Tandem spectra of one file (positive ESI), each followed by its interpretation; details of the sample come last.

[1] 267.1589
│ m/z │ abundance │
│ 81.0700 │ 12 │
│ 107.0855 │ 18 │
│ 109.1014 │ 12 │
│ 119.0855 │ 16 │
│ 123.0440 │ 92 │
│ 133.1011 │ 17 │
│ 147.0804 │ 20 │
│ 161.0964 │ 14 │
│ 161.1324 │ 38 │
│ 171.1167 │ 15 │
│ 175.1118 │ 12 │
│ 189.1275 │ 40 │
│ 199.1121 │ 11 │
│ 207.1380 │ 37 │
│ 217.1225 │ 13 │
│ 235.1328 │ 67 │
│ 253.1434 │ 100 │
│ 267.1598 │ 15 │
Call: Composition C15H23O4+; not identified further. Estimated probability 1.00. It comes off at 515 s.
Annotated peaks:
81.0700 C6H9+
107.0855 C8H11+
109.1014 C8H13+
119.0855 C9H11+
123.0440 C7H7O2+
133.1011 C10H13+
147.0804 C10H11O+
161.0964 C11H13O+
161.1324 C12H17+
171.1167 C13H15+
175.1118 C12H15O+
189.1275 C13H17O+
199.1121 C14H15O+
207.1380 C13H19O2+
217.1225 C14H17O2+
235.1328 C14H19O3+
253.1434 C14H21O4+
267.1598 precursor

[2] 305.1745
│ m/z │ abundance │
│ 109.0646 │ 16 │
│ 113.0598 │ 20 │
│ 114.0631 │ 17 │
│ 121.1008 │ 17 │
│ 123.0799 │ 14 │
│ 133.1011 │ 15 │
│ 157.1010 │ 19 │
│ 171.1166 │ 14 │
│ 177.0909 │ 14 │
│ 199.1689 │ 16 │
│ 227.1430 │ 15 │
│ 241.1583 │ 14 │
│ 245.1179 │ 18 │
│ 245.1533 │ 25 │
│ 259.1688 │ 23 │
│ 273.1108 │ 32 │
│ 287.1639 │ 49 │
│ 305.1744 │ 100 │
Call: Composition C18H25O4+; not identified further. Estimated probability 0.99. It comes off at 516 s.
Annotated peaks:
109.0646 C7H9O+
113.0598 C6H9O2+
121.1008 C9H13+
123.0799 C8H11O+
133.1011 C10H13+
157.1010 C12H13+
171.1166 C13H15+
177.0909 C11H13O2+
227.1430 C16H19O+
241.1583 C17H21O+
245.1179 C15H17O3+
245.1533 C16H21O2+
259.1688 C17H23O2+
287.1639 C18H23O3+
305.1744 precursor

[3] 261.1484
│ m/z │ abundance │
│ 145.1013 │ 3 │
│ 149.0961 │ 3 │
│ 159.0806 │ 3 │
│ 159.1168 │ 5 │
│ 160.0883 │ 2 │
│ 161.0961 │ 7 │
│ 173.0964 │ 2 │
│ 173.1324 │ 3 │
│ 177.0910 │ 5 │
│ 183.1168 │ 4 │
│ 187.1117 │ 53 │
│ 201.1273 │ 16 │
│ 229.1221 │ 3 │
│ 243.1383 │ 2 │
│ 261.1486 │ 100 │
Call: Level 3: related to the [M+H]+ ion of Leucodin, CC1=CC(=O)C2=C(C)CCC3C(C)C(=O)OC3C12, with +CH2 (+14.0157 Da). 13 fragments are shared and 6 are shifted. Ion C16H21O3+, neutral C16H20O3. Treat the relationship as a lead only. It comes off at 519 s.
Annotated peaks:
145.1013 C11H13+
149.0961 C10H13O+
159.0806 C11H11O+
159.1168 C12H15+
173.0964 C12H13O+
173.1324 C13H17+
183.1168 C14H15+
187.1117 C13H15O+
201.1273 C14H17O+
229.1221 C15H17O2+
243.1383 C16H19O2+
261.1486 precursor

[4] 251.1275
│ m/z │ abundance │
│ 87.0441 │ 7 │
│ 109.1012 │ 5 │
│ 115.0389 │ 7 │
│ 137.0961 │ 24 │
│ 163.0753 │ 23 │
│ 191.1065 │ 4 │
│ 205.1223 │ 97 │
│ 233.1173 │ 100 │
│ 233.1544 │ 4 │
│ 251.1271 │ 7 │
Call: Ion formula probably C14H19O4+. May be an in-source fragment. Estimated probability 0.51. It comes off at 529 s.
Annotated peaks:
87.0441 C4H7O2+
109.1012 C8H13+
115.0389 C5H7O3+
137.0961 C9H13O+
163.0753 C10H11O2+
205.1223 C13H17O2+
233.1173 C14H17O3+
251.1271 precursor

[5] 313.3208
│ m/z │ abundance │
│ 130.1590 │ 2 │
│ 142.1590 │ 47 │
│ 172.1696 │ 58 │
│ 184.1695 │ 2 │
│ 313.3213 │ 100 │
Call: Likely formula C19H40N2O ([M+H]+, ion C19H41N2O+). Likely class: Carboxylic acids and derivatives. Estimated probability 1.00. It comes off at 546 s.
Annotated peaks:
142.1590 C9H20N+
172.1696 C10H22NO+
313.3213 precursor
Chance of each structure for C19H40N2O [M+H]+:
CCCCCCCCNCCC(=O)NCCCCCCCC (in silico) 10%
something else 90%

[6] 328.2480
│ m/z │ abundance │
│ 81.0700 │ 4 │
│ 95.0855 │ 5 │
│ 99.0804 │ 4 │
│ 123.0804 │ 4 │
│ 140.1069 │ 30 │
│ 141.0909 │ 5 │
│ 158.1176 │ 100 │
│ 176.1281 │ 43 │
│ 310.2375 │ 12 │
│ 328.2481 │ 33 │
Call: Level 3: C18H33NO4 | [M+H]+ | CC(C)CC1NC(=O)CCCCCCCC(C)OC(=O)CC1O or isomer. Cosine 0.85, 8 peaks. It comes off at 525 s.
Annotated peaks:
123.0804 C8H11O+
140.1069 C8H14NO+
158.1176 C8H16NO2+
176.1281 C8H18NO3+
310.2375 C18H32NO3+
328.2481 precursor

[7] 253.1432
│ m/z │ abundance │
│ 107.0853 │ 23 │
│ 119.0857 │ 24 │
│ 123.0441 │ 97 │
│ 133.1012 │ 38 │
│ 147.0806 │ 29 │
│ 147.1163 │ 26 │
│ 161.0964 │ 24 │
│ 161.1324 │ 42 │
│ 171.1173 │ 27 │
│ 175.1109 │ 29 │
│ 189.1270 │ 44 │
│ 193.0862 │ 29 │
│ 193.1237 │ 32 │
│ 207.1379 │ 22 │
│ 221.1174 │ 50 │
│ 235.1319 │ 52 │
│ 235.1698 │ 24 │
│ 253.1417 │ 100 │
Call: Not annotated. It comes off at 515 s.

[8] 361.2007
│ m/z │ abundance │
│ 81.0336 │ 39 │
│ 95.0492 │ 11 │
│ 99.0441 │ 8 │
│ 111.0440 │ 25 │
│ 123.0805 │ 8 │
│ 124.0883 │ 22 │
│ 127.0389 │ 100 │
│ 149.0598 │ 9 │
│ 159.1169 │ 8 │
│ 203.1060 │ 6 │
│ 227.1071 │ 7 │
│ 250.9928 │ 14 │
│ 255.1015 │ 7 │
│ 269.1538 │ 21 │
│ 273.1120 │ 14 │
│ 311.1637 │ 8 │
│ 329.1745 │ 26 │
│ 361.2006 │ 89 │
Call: Composition C21H29O5+; not identified further. Estimated probability 0.98. It comes off at 534 s.
Annotated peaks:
81.0336 C5H5O+
95.0492 C6H7O+
99.0441 C5H7O2+
111.0440 C6H7O2+
123.0805 C8H11O+
127.0389 C6H7O3+
149.0598 C9H9O2+
159.1169 C12H15+
203.1060 C13H15O2+
227.1071 C15H15O2+
269.1538 C18H21O2+
273.1120 C16H17O4+
311.1637 C20H23O3+
329.1745 C20H25O4+
361.2006 precursor

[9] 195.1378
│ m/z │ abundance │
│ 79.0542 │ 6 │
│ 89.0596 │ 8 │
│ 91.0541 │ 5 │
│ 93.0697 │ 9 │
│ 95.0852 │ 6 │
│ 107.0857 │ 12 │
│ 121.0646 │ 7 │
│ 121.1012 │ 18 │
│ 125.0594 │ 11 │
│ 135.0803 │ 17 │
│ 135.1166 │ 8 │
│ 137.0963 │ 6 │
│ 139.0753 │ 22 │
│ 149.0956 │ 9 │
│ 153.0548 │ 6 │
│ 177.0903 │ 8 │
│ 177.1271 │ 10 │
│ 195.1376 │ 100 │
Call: Composition C12H19O2+; not identified further. Estimated probability 1.00. It comes off at 521 s.
Annotated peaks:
79.0542 C6H7+
91.0541 C7H7+
93.0697 C7H9+
95.0852 C7H11+
107.0857 C8H11+
121.0646 C8H9O+
121.1012 C9H13+
125.0594 C7H9O2+
135.0803 C9H11O+
135.1166 C10H15+
137.0963 C9H13O+
139.0753 C8H11O2+
149.0956 C10H13O+
177.1271 C12H17O+
195.1376 precursor

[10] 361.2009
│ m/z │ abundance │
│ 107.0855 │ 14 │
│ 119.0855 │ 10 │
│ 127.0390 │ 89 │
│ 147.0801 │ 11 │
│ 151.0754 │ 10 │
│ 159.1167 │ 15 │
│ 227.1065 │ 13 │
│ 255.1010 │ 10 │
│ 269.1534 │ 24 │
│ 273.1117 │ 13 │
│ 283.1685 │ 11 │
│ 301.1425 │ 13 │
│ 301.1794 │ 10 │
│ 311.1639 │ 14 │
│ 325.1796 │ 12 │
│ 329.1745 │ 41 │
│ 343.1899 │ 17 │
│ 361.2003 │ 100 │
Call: Composition C21H29O5+; not identified further. Estimated probability 1.00. It comes off at 551 s.
Annotated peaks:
107.0855 C8H11+
119.0855 C9H11+
127.0390 C6H7O3+
147.0801 C10H11O+
151.0754 C9H11O2+
159.1167 C12H15+
227.1065 C15H15O2+
269.1534 C18H21O2+
273.1117 C16H17O4+
283.1685 C19H23O2+
301.1425 C18H21O4+
301.1794 C19H25O3+
311.1639 C20H23O3+
325.1796 C21H25O3+
329.1745 C20H25O4+
343.1899 C21H27O4+
361.2003 precursor

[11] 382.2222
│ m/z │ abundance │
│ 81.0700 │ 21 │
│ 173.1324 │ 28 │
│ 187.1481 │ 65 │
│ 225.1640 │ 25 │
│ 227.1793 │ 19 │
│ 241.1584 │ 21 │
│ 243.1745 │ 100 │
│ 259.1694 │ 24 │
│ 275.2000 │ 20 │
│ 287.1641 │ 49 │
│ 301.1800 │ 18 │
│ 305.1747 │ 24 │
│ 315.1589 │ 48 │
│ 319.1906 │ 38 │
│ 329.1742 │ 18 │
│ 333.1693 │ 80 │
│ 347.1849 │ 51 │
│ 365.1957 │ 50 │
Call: Likely formula C20H28O6 ([M+NH4]+, ion C20H32NO6+). Estimated probability 0.98. It comes off at 543 s.
Annotated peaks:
81.0700 C6H9+
173.1324 C13H17+
187.1481 C14H19+
225.1640 C17H21+
227.1793 C17H23+
241.1584 C17H21O+
243.1745 C17H23O+
259.1694 C17H23O2+
275.2000 C18H27O2+
287.1641 C18H23O3+
301.1800 C19H25O3+
305.1747 C18H25O4+
315.1589 C19H23O4+
319.1906 C19H27O4+
329.1742 C20H25O4+
333.1693 C19H25O5+
347.1849 C20H27O5+
365.1957 C20H29O6+

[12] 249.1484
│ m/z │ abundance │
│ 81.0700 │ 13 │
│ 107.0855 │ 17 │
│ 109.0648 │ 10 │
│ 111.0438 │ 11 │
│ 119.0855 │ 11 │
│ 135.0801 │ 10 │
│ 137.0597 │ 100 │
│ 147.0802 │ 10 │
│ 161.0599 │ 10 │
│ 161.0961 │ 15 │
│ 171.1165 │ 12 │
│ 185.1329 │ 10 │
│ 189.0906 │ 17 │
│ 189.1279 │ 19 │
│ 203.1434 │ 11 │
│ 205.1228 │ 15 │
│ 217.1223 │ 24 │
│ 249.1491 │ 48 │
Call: Composition C15H21O3+; not identified further. Estimated probability 1.00. It comes off at 535 s.
Annotated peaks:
81.0700 C6H9+
107.0855 C8H11+
109.0648 C7H9O+
111.0438 C6H7O2+
119.0855 C9H11+
135.0801 C9H11O+
137.0597 C8H9O2+
147.0802 C10H11O+
161.0599 C10H9O2+
161.0961 C11H13O+
171.1165 C13H15+
185.1329 C14H17+
189.0906 C12H13O2+
189.1279 C13H17O+
203.1434 C14H19O+
205.1228 C13H17O2+
217.1223 C14H17O2+
249.1491 precursor

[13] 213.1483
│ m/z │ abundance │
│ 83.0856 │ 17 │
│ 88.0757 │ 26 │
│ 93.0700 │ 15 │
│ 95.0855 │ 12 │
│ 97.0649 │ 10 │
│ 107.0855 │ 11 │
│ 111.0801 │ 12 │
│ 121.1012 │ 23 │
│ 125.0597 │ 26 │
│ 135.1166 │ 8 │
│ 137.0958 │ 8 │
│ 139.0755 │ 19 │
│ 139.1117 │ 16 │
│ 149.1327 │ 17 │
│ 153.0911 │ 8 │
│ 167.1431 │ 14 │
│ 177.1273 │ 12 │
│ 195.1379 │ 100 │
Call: Likely formula C12H20O3 ([M+H]+, ion C12H21O3+). Estimated probability 0.93. It comes off at 524 s.
Annotated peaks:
83.0856 C6H11+
93.0700 C7H9+
95.0855 C7H11+
97.0649 C6H9O+
107.0855 C8H11+
111.0801 C7H11O+
121.1012 C9H13+
125.0597 C7H9O2+
135.1166 C10H15+
137.0958 C9H13O+
139.0755 C8H11O2+
139.1117 C9H15O+
149.1327 C11H17+
153.0911 C9H13O2+
167.1431 C11H19O+
177.1273 C12H17O+
195.1379 C12H19O2+

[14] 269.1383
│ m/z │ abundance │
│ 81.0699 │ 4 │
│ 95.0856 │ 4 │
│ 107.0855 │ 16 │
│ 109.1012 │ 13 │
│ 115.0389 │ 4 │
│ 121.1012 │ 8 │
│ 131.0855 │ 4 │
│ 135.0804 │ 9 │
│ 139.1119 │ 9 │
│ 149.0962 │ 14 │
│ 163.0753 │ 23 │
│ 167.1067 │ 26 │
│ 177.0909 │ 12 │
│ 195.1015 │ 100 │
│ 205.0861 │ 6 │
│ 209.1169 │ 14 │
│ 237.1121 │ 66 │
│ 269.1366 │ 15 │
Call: Likely formula C14H20O5 ([M+H]+, ion C14H21O5+). Estimated probability 0.97. It comes off at 539 s.
Annotated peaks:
107.0855 C8H11+
109.1012 C8H13+
121.1012 C9H13+
135.0804 C9H11O+
139.1119 C9H15O+
149.0962 C10H13O+
163.0753 C10H11O2+
167.1067 C10H15O2+
177.0909 C11H13O2+
195.1015 C11H15O3+
205.0861 C12H13O3+
209.1169 C12H17O3+
237.1121 C13H17O4+
269.1366 precursor

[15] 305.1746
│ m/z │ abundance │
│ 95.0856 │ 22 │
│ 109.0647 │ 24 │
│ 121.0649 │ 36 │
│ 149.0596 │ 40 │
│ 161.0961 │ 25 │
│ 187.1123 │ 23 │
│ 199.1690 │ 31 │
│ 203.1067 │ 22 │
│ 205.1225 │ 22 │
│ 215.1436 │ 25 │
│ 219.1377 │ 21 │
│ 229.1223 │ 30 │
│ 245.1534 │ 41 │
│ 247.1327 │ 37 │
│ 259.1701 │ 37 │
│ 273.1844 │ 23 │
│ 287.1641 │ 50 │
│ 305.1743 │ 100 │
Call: Composition C18H25O4+; not identified further. Estimated probability 0.98. It comes off at 541 s.
Annotated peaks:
95.0856 C7H11+
109.0647 C7H9O+
121.0649 C8H9O+
149.0596 C9H9O2+
161.0961 C11H13O+
187.1123 C13H15O+
203.1067 C13H15O2+
205.1225 C13H17O2+
215.1436 C15H19O+
219.1377 C14H19O2+
229.1223 C15H17O2+
245.1534 C16H21O2+
247.1327 C15H19O3+
259.1701 C17H23O2+
287.1641 C18H23O3+
305.1743 precursor

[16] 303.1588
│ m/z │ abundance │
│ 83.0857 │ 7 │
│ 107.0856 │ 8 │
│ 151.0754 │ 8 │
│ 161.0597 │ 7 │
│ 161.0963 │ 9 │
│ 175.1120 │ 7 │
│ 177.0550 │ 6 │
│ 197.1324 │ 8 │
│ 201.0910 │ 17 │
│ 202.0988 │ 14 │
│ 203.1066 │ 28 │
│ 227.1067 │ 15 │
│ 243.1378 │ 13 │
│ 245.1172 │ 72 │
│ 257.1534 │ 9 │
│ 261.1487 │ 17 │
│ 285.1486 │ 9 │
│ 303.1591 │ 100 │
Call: Composition C18H23O4+; not identified further. Estimated probability 1.00. It comes off at 518 s.
Annotated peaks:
83.0857 C6H11+
107.0856 C8H11+
151.0754 C9H11O2+
161.0597 C10H9O2+
161.0963 C11H13O+
175.1120 C12H15O+
177.0550 C10H9O3+
197.1324 C15H17+
201.0910 C13H13O2+
202.0988 C13H14O2+•
203.1066 C13H15O2+
227.1067 C15H15O2+
243.1378 C16H19O2+
245.1172 C15H17O3+
257.1534 C17H21O2+
261.1487 C16H21O3+
285.1486 C18H21O3+
303.1591 precursor

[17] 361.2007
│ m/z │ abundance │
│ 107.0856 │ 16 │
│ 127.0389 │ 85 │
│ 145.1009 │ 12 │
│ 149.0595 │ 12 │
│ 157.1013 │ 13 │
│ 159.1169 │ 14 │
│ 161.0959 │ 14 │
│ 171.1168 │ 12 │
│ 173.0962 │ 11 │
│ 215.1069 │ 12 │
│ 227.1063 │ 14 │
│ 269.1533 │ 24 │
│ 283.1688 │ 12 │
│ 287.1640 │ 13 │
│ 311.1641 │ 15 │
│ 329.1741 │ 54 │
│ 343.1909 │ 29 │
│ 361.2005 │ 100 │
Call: Composition C21H29O5+; not identified further. Estimated probability 1.00. It comes off at 516 s.
Annotated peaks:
107.0856 C8H11+
127.0389 C6H7O3+
145.1009 C11H13+
149.0595 C9H9O2+
157.1013 C12H13+
159.1169 C12H15+
161.0959 C11H13O+
171.1168 C13H15+
173.0962 C12H13O+
215.1069 C14H15O2+
227.1063 C15H15O2+
269.1533 C18H21O2+
283.1688 C19H23O2+
287.1640 C18H23O3+
311.1641 C20H23O3+
329.1741 C20H25O4+
343.1909 C21H27O4+
361.2005 precursor

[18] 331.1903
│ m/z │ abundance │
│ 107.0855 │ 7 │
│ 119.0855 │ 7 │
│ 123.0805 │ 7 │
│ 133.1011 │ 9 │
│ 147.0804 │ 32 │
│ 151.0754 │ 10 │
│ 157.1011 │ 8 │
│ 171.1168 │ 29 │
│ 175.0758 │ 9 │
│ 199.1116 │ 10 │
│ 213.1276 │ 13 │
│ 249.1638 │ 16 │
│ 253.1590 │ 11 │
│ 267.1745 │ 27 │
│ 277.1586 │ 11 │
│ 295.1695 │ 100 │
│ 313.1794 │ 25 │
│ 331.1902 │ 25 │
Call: Level 3: related to the [M+H-H2O]+ ion of 5,9-dimethyltetracyclo[11.2.1.0,.0,]hexadecane-5,14-dicarboxylic acid, CC1(C(=O)O)CCCC2(C)C3CCC4CC3(CCC12)CC4C(=O)O, with +O -H2 (+13.9793 Da). (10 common, 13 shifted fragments) That gives C20H27O4+. The formula is firmer than the structure. It comes off at 544 s.
Annotated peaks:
107.0855 C8H11+
119.0855 C9H11+
133.1011 C10H13+
147.0804 C10H11O+
151.0754 C9H11O2+
157.1011 C12H13+
171.1168 C13H15+
199.1116 C14H15O+
213.1276 C15H17O+
253.1590 C18H21O+
267.1745 C19H23O+
277.1586 C20H21O+
295.1695 C20H23O2+
313.1794 C20H25O3+
331.1902 precursor

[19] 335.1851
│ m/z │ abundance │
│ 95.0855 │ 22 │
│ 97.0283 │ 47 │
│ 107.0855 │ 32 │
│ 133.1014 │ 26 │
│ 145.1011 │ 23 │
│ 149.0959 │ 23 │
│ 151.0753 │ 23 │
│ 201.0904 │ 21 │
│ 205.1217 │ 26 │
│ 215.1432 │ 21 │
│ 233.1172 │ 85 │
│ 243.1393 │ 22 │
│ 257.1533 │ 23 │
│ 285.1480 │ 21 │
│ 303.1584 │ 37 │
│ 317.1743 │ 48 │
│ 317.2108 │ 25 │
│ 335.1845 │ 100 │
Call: Composition C19H27O5+; not identified further. Estimated probability 1.00. It comes off at 519 s.
Annotated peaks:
95.0855 C7H11+
97.0283 C5H5O2+
107.0855 C8H11+
133.1014 C10H13+
145.1011 C11H13+
149.0959 C10H13O+
151.0753 C9H11O2+
201.0904 C13H13O2+
205.1217 C13H17O2+
215.1432 C15H19O+
233.1172 C14H17O3+
257.1533 C17H21O2+
285.1480 C18H21O3+
303.1584 C18H23O4+
317.1743 C19H25O4+
335.1845 precursor

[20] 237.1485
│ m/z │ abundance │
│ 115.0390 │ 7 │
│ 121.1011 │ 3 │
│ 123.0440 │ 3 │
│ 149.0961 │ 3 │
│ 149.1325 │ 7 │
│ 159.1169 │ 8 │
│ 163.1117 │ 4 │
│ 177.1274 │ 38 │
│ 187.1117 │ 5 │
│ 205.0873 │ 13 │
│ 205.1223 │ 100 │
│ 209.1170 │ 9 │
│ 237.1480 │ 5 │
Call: Likely formula C14H20O3 ([M+H]+, ion C14H21O3+). Estimated probability 0.90. It comes off at 548 s.
Annotated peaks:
115.0390 C5H7O3+
149.1325 C11H17+
159.1169 C12H15+
177.1274 C12H17O+
187.1117 C13H15O+
205.1223 C13H17O2+
209.1170 C12H17O3+
237.1480 precursor

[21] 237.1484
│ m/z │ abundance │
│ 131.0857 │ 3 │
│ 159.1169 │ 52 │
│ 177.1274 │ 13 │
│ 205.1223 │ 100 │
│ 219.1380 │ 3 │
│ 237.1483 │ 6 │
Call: Likely formula C14H20O3 ([M+H]+, ion C14H21O3+). Estimated probability 0.94. It comes off at 521 s.
Annotated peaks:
159.1169 C12H15+
177.1274 C12H17O+
205.1223 C13H17O2+
237.1483 precursor

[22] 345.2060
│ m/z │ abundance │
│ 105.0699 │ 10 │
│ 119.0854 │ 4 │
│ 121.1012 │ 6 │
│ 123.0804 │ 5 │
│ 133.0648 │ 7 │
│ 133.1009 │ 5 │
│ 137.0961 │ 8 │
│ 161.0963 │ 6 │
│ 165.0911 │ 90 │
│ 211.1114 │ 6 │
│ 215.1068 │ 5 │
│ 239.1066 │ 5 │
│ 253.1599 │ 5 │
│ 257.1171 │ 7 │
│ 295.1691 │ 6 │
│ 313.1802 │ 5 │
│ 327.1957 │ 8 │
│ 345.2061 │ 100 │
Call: Composition C21H29O4+; not identified further. Estimated probability 1.00. It comes off at 551 s.
Annotated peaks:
105.0699 C8H9+
119.0854 C9H11+
121.1012 C9H13+
123.0804 C8H11O+
133.0648 C9H9O+
133.1009 C10H13+
137.0961 C9H13O+
161.0963 C11H13O+
165.0911 C10H13O2+
211.1114 C15H15O+
215.1068 C14H15O2+
257.1171 C16H17O3+
295.1691 C20H23O2+
313.1802 C20H25O3+
327.1957 C21H27O3+
345.2061 precursor

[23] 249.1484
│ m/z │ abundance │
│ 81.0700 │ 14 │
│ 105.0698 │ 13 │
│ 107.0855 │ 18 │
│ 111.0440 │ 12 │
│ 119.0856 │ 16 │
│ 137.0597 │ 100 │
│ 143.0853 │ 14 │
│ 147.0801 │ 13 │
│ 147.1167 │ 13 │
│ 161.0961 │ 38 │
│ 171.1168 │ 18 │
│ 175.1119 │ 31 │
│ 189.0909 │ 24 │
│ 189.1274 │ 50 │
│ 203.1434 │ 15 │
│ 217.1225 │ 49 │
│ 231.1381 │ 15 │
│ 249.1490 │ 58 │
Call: Composition C15H21O3+; not identified further. Estimated probability 1.00. It comes off at 547 s.
Annotated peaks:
81.0700 C6H9+
105.0698 C8H9+
107.0855 C8H11+
111.0440 C6H7O2+
119.0856 C9H11+
137.0597 C8H9O2+
143.0853 C11H11+
147.0801 C10H11O+
147.1167 C11H15+
161.0961 C11H13O+
171.1168 C13H15+
175.1119 C12H15O+
189.0909 C12H13O2+
189.1274 C13H17O+
203.1434 C14H19O+
217.1225 C14H17O2+
231.1381 C15H19O2+
249.1490 precursor

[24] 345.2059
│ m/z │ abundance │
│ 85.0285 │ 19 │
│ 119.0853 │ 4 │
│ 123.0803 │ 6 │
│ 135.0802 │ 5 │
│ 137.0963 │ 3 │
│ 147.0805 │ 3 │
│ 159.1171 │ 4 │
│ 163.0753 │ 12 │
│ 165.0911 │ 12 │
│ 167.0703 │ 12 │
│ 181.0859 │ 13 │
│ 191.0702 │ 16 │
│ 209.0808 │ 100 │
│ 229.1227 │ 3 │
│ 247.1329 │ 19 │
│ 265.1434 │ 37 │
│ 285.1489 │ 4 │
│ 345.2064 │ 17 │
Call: Composition C21H29O4+; not identified further. Estimated probability 0.99. It comes off at 527 s.
Annotated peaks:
85.0285 C4H5O2+
123.0803 C8H11O+
135.0802 C9H11O+
159.1171 C12H15+
163.0753 C10H11O2+
165.0911 C10H13O2+
167.0703 C9H11O3+
181.0859 C10H13O3+
191.0702 C11H11O3+
209.0808 C11H13O4+
247.1329 C15H19O3+
265.1434 C15H21O4+
345.2064 precursor

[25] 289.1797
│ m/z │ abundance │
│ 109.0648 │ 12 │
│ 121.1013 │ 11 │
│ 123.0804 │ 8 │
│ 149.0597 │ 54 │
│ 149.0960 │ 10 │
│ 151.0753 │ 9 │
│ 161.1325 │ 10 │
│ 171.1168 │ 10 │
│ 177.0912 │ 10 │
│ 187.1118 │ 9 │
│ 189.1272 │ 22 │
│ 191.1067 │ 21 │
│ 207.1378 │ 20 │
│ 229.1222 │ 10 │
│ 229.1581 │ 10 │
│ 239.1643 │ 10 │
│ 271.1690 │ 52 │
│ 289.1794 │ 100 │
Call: Composition C18H25O3+; not identified further. Estimated probability 1.00. It comes off at 532 s.
Annotated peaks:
109.0648 C7H9O+
121.1013 C9H13+
123.0804 C8H11O+
149.0597 C9H9O2+
149.0960 C10H13O+
151.0753 C9H11O2+
161.1325 C12H17+
171.1168 C13H15+
177.0912 C11H13O2+
187.1118 C13H15O+
189.1272 C13H17O+
191.1067 C12H15O2+
207.1378 C13H19O2+
229.1222 C15H17O2+
229.1581 C16H21O+
239.1643 C14H23O3+
271.1690 C18H23O2+
289.1794 precursor

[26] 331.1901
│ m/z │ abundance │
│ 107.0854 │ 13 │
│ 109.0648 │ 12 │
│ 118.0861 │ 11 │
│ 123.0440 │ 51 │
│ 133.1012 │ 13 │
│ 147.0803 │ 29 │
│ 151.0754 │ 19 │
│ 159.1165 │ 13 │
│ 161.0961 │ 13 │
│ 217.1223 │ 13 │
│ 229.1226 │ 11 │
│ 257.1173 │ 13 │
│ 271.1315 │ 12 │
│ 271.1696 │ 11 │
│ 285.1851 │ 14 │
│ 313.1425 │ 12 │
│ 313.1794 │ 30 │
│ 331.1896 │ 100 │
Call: Composition C20H27O4+; not identified further. Estimated probability 1.00. It comes off at 520 s.
Annotated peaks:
107.0854 C8H11+
109.0648 C7H9O+
123.0440 C7H7O2+
133.1012 C10H13+
147.0803 C10H11O+
151.0754 C9H11O2+
159.1165 C12H15+
161.0961 C11H13O+
217.1223 C14H17O2+
229.1226 C15H17O2+
257.1173 C16H17O3+
271.1696 C18H23O2+
285.1851 C19H25O2+
313.1794 C20H25O3+
331.1896 precursor

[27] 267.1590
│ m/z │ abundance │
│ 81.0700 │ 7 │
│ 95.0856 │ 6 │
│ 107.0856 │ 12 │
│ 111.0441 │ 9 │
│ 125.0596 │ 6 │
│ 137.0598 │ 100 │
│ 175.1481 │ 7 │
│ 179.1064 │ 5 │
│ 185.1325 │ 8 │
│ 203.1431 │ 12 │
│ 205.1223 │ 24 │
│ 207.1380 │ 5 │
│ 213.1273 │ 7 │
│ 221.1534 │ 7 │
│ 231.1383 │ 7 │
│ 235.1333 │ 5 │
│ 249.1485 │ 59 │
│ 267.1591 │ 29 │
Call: Composition C15H23O4+; not identified further. Estimated probability 1.00. It comes off at 535 s.
Annotated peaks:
81.0700 C6H9+
95.0856 C7H11+
107.0856 C8H11+
111.0441 C6H7O2+
125.0596 C7H9O2+
137.0598 C8H9O2+
175.1481 C13H19+
179.1064 C11H15O2+
185.1325 C14H17+
203.1431 C14H19O+
205.1223 C13H17O2+
207.1380 C13H19O2+
213.1273 C15H17O+
221.1534 C14H21O2+
231.1383 C15H19O2+
235.1333 C14H19O3+
249.1485 C15H21O3+
267.1591 precursor

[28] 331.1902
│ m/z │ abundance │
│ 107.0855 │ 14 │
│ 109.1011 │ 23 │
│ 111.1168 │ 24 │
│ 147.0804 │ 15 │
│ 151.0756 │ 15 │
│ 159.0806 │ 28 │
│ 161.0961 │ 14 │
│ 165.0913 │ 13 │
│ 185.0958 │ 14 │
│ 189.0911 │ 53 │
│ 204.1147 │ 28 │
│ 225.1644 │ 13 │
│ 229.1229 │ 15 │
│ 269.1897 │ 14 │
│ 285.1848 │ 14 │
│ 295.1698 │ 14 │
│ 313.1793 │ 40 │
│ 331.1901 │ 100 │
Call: Composition C20H27O4+; not identified further. Estimated probability 1.00. It comes off at 531 s.
Annotated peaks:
107.0855 C8H11+
109.1011 C8H13+
111.1168 C8H15+
147.0804 C10H11O+
151.0756 C9H11O2+
159.0806 C11H11O+
161.0961 C11H13O+
165.0913 C10H13O2+
185.0958 C13H13O+
189.0911 C12H13O2+
204.1147 C13H16O2+•
225.1644 C17H21+
229.1229 C15H17O2+
269.1897 C19H25O+
285.1848 C19H25O2+
295.1698 C20H23O2+
313.1793 C20H25O3+
331.1901 precursor

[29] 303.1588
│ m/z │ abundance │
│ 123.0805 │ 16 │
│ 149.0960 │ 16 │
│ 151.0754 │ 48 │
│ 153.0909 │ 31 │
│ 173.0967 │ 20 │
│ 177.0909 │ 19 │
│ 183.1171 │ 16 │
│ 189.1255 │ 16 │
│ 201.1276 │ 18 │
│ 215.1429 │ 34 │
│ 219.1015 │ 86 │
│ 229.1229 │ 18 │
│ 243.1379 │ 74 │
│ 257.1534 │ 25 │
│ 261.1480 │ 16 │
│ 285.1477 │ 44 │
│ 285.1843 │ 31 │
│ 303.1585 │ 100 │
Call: Composition C18H23O4+; not identified further. Estimated probability 1.00. It comes off at 525 s.
Annotated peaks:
123.0805 C8H11O+
149.0960 C10H13O+
151.0754 C9H11O2+
153.0909 C9H13O2+
173.0967 C12H13O+
177.0909 C11H13O2+
183.1171 C14H15+
201.1276 C14H17O+
215.1429 C15H19O+
219.1015 C13H15O3+
229.1229 C15H17O2+
243.1379 C16H19O2+
257.1534 C17H21O2+
261.1480 C16H21O3+
285.1477 C18H21O3+
303.1585 precursor

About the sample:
Source given for the study: Ocean Environmental Samples
MS platform: Q Exactive
Sample metadata: method: Q Exactive LC-MS
Study: 220420 PlumesBlooms EnvMetabOrbi
Repository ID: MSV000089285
